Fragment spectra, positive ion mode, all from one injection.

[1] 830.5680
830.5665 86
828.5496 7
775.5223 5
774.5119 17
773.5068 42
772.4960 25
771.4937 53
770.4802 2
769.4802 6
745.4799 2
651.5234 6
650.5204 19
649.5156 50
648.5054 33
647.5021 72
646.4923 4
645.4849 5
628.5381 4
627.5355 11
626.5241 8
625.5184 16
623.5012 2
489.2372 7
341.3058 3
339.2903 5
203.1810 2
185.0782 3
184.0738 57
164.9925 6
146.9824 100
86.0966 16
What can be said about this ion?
[M+Na]+ of PC 38:5, C46H82NO8P. Eluted at 9.2 min.
Fragment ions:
- 830.5665: C46H82NNaO8P+ (precursor)
- 771.4937: C43H73NaO8P+ (loss of C3H9N)
- 626.5241: C35H74NNaO4P+
- 489.2372: C25H39NaO6P+
- 339.2903: C21H39O3+
- 164.9925: C2H7NaO5P+
- 146.9824: C2H5NaO4P+
- 86.0966: C5H12N+

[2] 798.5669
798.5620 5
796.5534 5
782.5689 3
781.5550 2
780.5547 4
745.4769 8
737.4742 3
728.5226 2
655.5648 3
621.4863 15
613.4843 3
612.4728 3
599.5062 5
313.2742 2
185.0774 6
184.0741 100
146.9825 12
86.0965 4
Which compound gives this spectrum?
[M+H]+ of PC 36:4;O, C44H80NO9P. Eluted at 9.2 min.
Fragment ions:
- 798.5620: C44H81NO9P+ (precursor)
- 599.5062: C39H67O4+ (loss of C5H14NO5P)
- 184.0741: C5H15NO4P+

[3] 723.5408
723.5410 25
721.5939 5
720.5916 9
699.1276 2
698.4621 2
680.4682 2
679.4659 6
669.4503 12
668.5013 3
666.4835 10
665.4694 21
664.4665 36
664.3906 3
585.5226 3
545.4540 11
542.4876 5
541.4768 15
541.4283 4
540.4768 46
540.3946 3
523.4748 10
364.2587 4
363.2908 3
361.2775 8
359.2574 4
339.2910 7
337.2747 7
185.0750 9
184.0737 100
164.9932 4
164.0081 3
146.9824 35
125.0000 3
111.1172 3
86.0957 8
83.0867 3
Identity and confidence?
The ion is C39H77N2NaO6P+. Class: Sphingolipids. Eluted at 9.3 min.
Fragment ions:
- 723.5410: C39H77N2NaO6P+ (precursor)
- 666.4835: C36H70NNaO6P+ (loss of C3H7N)
- 664.4665: C36H68NNaO6P+ (loss of C3H9N)
- 146.9824: C2H5NaO4P+
- 86.0957: C5H12N+

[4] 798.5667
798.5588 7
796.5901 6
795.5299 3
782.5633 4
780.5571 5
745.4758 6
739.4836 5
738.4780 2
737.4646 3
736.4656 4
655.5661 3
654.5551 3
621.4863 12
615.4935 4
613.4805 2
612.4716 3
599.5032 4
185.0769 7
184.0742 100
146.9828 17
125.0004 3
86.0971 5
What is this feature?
[M+H]+ of PC 36:4;O, C44H80NO9P. Eluted at 9.4 min.
Fragment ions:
- 798.5588: C44H81NO9P+ (precursor)
- 780.5571: C44H79NO8P+ (loss of H2O)
- 621.4863: C34H70O7P+ (loss of C10H11NO2)
- 184.0742: C5H15NO4P+
- 86.0971: C5H12N+

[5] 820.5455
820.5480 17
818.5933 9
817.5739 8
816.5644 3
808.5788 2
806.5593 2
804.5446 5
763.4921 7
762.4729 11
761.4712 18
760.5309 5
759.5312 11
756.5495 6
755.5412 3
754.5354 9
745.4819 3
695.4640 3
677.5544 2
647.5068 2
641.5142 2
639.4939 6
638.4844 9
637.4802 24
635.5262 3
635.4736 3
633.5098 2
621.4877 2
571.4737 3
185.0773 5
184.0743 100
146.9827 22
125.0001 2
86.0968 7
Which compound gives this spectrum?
The ion is C44H80NNaO9P+. Class: Glycerophospholipids. Eluted at 9.4 min.
Fragment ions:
- 820.5480: C44H80NNaO9P+ (precursor)
- 763.4921: C41H73NaO9P+ (loss of C3H7N)
- 762.4729: C40H70NNaO9P+ (loss of C4H10)
- 761.4712: C41H71NaO9P+ (loss of C3H9N)
- 759.5312: C43H77NaO7P+ (loss of CH3NO2)
- 754.5354: C40H78NNaO8P+ (loss of C4H2O)
- 639.4939: C41H68O3P+ (loss of C3H12NNaO6)
- 146.9827: C2H5NaO4P+
- 86.0968: C5H12N+

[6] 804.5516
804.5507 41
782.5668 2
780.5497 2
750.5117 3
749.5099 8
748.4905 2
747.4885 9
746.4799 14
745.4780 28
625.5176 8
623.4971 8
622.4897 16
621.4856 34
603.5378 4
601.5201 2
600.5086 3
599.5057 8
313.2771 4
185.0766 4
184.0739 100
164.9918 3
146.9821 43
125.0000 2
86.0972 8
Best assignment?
The ion is C44H80NNaO8P+. Class: Glycerophospholipids. Eluted at 9.5 min.
Fragment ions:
- 804.5507: C44H80NNaO8P+ (precursor)
- 745.4780: C41H71NaO8P+ (loss of C3H9N)
- 603.5378: C39H71O4+
- 146.9821: C2H5NaO4P+
- 86.0972: C5H12N+

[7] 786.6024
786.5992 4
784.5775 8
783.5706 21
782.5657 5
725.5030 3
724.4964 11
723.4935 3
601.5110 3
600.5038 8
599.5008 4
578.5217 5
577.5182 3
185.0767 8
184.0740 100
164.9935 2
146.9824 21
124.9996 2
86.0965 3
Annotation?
The ion is C44H85NO8P+. Class: Glycerophospholipids. Eluted at 9.5 min.
Fragment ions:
- 786.5992: C44H85NO8P+ (precursor)
- 184.0740: C5H15NO4P+

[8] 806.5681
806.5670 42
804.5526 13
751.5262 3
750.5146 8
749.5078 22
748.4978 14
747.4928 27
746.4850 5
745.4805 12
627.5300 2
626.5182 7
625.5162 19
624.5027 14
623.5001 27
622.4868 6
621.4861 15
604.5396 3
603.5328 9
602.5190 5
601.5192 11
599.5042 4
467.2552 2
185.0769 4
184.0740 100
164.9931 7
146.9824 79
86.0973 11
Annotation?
Ion C46H81NO8P+, likely [M+H]+ of C46H80NO8P; structure open. Class: Glycerophospholipids. Eluted at 9.6 min.
Fragment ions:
- 806.5670: C46H81NO8P+ (precursor)
- 625.5162: C34H74O7P+ (loss of C12H7NO)
- 624.5027: C40H66NO4+ (loss of C6H15O4P)
- 621.4861: C34H70O7P+ (loss of C12H11NO)
- 602.5190: C38H68NO4+
- 601.5192: C39H69O4+
- 184.0740: C5H15NO4P+
- 86.0973: C5H12N+

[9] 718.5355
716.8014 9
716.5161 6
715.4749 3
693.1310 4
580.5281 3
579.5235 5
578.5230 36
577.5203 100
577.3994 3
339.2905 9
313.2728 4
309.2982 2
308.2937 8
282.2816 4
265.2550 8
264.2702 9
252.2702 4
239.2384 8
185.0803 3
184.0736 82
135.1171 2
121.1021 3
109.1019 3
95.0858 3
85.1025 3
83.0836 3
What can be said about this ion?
The ion is C39H77NO8P+. Class: Glycerophospholipids. Eluted at 9.7 min.
Fragment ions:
- 577.5203: C37H69O4+ (loss of C2H8NO4P)
- 339.2905: C21H39O3+
- 264.2702: C18H34N+
- 239.2384: C16H31O+
- 184.0736: C5H15NO4P+

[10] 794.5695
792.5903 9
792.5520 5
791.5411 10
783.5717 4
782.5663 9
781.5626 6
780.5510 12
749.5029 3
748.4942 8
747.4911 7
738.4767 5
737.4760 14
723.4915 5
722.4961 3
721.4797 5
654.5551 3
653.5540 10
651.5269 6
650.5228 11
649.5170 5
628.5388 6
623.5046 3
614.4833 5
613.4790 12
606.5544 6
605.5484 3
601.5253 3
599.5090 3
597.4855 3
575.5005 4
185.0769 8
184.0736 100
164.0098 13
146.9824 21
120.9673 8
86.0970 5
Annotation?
The ion is C45H81NO8P+. Class: Glycerophospholipids. Eluted at 9.8 min.
Fragment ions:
- 721.4797: C41H70O8P+ (loss of C4H11N)
- 653.5540: C43H73O4+ (loss of C2H8NO4P)
- 649.5170: C36H74O7P+ (loss of C9H7NO)
- 184.0736: C5H15NO4P+
- 86.0970: C5H12N+

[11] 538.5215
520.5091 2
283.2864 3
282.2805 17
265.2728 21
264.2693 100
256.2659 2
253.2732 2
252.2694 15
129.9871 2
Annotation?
ceramide; Cer 18:1;O2/16:0; C34H67NO3; [M+H]+. Double-bond positions are not determined. Eluted at 10.8 min.
Fragment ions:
- 282.2805: C18H36NO+
- 264.2693: C18H34N+
- 252.2694: C17H34N+

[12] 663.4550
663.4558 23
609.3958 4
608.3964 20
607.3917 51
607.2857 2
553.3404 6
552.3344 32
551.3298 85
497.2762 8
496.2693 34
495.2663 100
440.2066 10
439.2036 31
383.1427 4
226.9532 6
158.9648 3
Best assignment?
Putatively Tris(2,4-di-tert-butylphenyl)phosphate (C42H63O4P, [M+H]+): CC(C)(C)c1ccc(OP(=O)(Oc2ccc(C(C)(C)C)cc2C(C)(C)C)Oc2ccc(C(C)(C)C)cc2C(C)(C)C)c(C(C)(C)C)c1 Stereochemistry is not determined. Belongs to Organic acids and derivatives > Organic phosphoric acids and derivatives. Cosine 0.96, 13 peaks. Eluted at 11.3 min.
Fragment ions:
- 663.4558: C42H64O4P+ (precursor)
- 607.3917: C38H56O4P+ (loss of C4H8)
- 551.3298: C34H48O4P+ (loss of C8H16)
- 495.2663: C30H40O4P+ (loss of C12H24)
- 439.2036: C26H32O4P+
- 383.1427: C22H24O4P+

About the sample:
Source: Mus musculus
Mass spectrometer: impact
Preparation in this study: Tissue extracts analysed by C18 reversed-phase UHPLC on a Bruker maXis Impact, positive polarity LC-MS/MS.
Material: uterus
Method: C18 RP-UHPLC positive maXis Impact
Accession: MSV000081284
